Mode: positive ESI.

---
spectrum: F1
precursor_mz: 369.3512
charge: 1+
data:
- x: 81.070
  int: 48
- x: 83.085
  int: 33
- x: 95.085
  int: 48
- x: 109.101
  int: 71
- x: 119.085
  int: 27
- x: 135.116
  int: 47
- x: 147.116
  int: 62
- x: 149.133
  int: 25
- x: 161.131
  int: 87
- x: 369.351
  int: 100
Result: Composition C27H45+; not identified further. (p = 1.00).

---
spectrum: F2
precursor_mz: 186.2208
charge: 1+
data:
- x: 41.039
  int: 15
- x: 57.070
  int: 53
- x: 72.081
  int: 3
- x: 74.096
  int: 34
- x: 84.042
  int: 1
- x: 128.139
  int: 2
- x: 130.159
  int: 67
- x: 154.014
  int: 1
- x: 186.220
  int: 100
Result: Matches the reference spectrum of Tributylamine. Formula C12H27N, ion [M+H]+, structure CCCCN(CCCC)CCCC. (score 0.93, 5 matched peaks).

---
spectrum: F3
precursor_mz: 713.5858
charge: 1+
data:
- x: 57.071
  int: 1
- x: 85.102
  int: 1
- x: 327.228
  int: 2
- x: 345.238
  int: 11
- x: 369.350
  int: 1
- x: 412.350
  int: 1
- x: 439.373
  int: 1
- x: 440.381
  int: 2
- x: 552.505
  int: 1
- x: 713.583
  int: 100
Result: Unassigned.

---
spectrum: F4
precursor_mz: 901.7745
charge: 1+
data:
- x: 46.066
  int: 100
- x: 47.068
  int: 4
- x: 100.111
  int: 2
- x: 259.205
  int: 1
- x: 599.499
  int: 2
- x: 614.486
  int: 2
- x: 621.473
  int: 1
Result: Not annotated.

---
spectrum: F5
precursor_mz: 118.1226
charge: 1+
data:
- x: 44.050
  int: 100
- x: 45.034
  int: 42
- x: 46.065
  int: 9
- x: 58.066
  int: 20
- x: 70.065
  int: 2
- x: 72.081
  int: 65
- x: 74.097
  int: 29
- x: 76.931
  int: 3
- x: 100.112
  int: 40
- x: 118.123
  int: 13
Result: Peaks explained: 72.081 C4H10N+, 45.034 C2H5O+, 44.050 C2H6N+. Putatively N,N-Diethylethanolamine (C6H15NO, [M+H]+): CCN(CC)CCO. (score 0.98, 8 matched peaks).

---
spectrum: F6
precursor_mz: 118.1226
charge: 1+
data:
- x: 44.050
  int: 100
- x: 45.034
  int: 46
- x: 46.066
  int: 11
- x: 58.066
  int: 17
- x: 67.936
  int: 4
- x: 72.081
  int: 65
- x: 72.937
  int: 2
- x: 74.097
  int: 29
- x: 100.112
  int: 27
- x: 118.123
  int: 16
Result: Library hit: N,N-Diethylethanolamine; C6H15NO; [M+H]+; C(C)N(CC)CCO. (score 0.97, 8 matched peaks).

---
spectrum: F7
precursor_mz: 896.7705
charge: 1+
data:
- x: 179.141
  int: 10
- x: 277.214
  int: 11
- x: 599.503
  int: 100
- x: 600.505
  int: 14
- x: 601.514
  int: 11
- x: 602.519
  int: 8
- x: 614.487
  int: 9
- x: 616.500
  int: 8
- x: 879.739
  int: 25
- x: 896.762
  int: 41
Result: Level 3: TG 54:6 | C57H98O6 | [M+NH4]+.

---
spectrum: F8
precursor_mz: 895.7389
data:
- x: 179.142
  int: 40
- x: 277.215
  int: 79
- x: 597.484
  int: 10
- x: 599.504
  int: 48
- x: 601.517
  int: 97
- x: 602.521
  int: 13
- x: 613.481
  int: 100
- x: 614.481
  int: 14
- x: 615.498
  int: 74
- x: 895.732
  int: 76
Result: Not annotated.

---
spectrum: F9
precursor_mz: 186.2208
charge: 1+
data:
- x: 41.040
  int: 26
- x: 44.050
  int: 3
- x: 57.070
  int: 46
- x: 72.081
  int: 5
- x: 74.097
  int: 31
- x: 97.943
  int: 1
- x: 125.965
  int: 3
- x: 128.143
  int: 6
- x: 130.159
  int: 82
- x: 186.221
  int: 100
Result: Main product ions: 130.159 C8H20N+, 57.070 C4H9+. C12H27N, seen as [M+H]+. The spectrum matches Tributylamine, C(CCC)N(CCCC)CCCC (MSI level 2). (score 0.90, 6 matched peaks).

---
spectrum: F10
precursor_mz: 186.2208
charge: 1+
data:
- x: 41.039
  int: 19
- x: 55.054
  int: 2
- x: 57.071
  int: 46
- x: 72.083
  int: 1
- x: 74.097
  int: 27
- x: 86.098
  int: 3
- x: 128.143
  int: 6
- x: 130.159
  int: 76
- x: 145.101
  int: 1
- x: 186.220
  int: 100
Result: Putatively Tributylamine (C12H27N, [M+H]+): CCCCN(CCCC)CCCC. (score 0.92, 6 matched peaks).

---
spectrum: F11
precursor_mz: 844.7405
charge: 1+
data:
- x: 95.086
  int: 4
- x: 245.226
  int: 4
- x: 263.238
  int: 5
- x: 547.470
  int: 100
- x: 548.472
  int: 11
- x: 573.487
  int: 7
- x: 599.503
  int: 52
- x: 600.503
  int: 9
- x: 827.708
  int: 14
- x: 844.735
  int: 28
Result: triacylglycerol; TG 50:4; C53H94O6; [M+NH4]+. Only the total of carbons and double bonds is known.

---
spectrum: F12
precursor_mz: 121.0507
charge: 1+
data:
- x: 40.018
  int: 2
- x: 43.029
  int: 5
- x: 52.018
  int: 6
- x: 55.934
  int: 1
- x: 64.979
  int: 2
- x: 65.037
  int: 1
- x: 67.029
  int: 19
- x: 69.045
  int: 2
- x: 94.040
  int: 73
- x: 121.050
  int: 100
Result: Neutral formula C5H4N4 ([M+H]+); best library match Purine, SMILES c1ncc2nc[nH]c2n1. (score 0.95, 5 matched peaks).

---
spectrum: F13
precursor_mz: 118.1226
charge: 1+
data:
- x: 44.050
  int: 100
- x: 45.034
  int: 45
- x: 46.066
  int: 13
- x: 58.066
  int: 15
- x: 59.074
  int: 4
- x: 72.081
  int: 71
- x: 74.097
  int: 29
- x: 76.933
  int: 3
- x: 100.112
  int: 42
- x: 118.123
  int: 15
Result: Putatively N,N-Diethylethanolamine (C6H15NO, [M+H]+): CCN(CC)CCO Isomers are not excluded. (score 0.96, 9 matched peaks).

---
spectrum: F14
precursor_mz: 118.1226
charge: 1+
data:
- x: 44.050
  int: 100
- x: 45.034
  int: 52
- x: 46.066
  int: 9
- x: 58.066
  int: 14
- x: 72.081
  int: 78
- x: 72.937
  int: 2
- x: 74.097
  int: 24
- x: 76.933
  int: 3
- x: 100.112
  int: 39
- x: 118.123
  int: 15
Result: Neutral formula C6H15NO ([M+H]+); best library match N,N-Diethylethanolamine, SMILES C(O)CN(CC)CC. Regioisomers cannot be ruled out by MS2. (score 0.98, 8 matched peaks).

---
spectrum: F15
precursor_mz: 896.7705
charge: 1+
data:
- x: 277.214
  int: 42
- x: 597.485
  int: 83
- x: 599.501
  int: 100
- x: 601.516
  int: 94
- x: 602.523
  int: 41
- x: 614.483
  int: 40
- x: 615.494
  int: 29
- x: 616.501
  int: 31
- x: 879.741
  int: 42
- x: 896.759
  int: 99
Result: Composition C57H102NO6+; not identified further. (p = 1.00).

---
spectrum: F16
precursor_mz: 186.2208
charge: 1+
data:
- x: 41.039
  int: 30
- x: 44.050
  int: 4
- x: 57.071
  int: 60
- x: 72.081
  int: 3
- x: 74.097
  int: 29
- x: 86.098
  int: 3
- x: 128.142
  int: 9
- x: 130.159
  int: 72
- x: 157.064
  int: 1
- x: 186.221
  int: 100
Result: C12H27N, seen as [M+H]+. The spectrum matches Tributylamine, CCCCN(CCCC)CCCC (MSI level 2). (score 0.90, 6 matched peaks).

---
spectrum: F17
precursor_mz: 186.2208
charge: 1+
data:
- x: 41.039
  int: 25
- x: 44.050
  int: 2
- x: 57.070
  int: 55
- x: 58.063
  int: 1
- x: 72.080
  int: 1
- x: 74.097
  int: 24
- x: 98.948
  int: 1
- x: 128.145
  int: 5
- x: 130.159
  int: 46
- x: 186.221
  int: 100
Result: Losses: C4H8 (butene) to 130.159. Tributylamine, C12H27N, [M+H]+, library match (level 2). SMILES CCCCN(CCCC)CCCC. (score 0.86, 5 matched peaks).

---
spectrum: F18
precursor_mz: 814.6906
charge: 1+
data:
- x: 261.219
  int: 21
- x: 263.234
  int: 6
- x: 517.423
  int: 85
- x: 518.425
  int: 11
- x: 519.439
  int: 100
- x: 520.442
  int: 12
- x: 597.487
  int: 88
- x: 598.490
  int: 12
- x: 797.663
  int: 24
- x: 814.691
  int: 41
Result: triacylglycerol; TG 48:5; C51H88O6; [M+NH4]+.

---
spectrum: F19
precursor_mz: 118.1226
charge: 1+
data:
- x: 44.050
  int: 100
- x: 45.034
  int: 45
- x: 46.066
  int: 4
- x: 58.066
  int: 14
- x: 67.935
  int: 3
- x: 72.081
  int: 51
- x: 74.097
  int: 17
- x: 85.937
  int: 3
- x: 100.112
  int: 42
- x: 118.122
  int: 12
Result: Level 2: N,N-Diethylethanolamine | C6H15NO | [M+H]+ | CCN(CC)CCO. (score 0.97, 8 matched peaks).

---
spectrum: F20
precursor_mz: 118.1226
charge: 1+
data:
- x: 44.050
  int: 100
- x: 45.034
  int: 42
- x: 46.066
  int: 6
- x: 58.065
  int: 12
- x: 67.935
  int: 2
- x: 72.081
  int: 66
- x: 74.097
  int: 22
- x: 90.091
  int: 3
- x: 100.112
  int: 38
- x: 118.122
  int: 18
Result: [M+H]+ of N,N-Diethylethanolamine (C6H15NO); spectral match. CCN(CC)CCO. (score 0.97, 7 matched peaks).

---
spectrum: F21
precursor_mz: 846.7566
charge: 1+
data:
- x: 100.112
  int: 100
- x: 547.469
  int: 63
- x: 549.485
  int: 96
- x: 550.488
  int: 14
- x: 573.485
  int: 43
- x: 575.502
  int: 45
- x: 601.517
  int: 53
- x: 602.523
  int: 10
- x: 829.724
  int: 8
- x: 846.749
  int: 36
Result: Main product ions: 829.724 C53H97O6+, 601.517 C39H69O4+, 575.502 C37H67O4+, 573.485 C37H65O4+, 549.485 C35H65O4+, 547.469 C35H63O4+. Composition C53H100NO6+; not identified further. (p = 1.00).

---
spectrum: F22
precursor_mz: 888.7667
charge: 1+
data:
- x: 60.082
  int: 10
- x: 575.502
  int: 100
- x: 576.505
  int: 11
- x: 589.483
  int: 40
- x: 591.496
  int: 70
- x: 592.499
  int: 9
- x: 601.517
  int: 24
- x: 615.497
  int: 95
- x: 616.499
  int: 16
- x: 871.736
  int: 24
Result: Composition C55H102NO7+; not identified further. (p = 0.99).

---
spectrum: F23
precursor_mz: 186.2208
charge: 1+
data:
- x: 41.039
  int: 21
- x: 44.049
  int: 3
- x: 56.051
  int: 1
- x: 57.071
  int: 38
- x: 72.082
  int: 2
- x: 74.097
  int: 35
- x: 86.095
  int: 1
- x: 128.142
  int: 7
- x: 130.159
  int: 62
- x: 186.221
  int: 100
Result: Level 2: Tributylamine | C12H27N | [M+H]+ | CCCCN(CCCC)CCCC. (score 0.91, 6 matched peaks).

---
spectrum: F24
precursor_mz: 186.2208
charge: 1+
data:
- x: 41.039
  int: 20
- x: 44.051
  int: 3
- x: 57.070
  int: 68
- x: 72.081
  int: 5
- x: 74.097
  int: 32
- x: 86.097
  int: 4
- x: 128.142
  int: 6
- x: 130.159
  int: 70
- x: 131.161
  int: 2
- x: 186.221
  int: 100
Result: The precursor loses C4H8 (butene) to 130.159. [M+H]+ of Tributylamine (C12H27N); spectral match. CCCCN(CCCC)CCCC. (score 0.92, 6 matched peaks).

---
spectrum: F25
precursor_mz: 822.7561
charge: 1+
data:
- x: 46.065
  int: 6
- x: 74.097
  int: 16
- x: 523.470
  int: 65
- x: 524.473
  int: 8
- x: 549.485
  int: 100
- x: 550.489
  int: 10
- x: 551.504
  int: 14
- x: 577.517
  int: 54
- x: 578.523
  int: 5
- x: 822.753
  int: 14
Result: Assigned ions: 577.517 C37H69O4+, 549.485 C35H65O4+, 523.470 C33H63O4+. Composition C51H100NO6+; not identified further. (p = 0.99).

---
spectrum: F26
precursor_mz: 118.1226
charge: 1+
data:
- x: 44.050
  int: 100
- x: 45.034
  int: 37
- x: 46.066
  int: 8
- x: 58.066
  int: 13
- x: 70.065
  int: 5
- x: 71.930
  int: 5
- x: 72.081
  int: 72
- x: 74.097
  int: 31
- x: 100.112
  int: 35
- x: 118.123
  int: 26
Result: Fragment formulas: 72.081 C4H10N+, 44.050 C2H6N+. Putatively N,N-Diethylethanolamine (C6H15NO, [M+H]+): CCN(CC)CCO. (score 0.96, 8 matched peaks).

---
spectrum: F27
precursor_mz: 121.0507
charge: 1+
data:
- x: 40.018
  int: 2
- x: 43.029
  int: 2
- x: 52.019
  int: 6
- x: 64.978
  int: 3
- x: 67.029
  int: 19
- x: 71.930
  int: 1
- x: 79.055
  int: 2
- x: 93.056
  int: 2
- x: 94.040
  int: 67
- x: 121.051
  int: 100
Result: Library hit: Purine; C5H4N4; [M+H]+; c1ncc2nc[nH]c2n1. Regioisomers cannot be ruled out by MS2. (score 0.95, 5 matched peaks).

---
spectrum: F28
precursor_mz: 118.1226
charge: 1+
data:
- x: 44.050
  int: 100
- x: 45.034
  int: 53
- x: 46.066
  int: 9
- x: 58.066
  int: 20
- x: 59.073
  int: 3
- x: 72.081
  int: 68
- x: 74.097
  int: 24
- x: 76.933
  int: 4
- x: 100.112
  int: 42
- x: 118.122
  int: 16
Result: [M+H]+ of N,N-Diethylethanolamine (C6H15NO); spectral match. C(C)N(CC)CCO. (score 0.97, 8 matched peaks).

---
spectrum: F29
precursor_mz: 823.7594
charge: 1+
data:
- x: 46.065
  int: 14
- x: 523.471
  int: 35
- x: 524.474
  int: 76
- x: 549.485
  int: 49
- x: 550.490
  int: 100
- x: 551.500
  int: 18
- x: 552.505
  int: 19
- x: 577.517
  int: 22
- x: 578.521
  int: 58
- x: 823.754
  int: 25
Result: No annotation.

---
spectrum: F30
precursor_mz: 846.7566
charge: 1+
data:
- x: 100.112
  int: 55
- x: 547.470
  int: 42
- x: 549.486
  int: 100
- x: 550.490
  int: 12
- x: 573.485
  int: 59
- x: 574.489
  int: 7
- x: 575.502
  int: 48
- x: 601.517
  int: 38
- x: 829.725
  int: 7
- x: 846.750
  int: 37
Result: Composition C53H100NO6+; not identified further. (p = 1.00).

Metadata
Source: Homo sapiens
Mass spectrometer: 6545 Q-TOF LC/MS
Data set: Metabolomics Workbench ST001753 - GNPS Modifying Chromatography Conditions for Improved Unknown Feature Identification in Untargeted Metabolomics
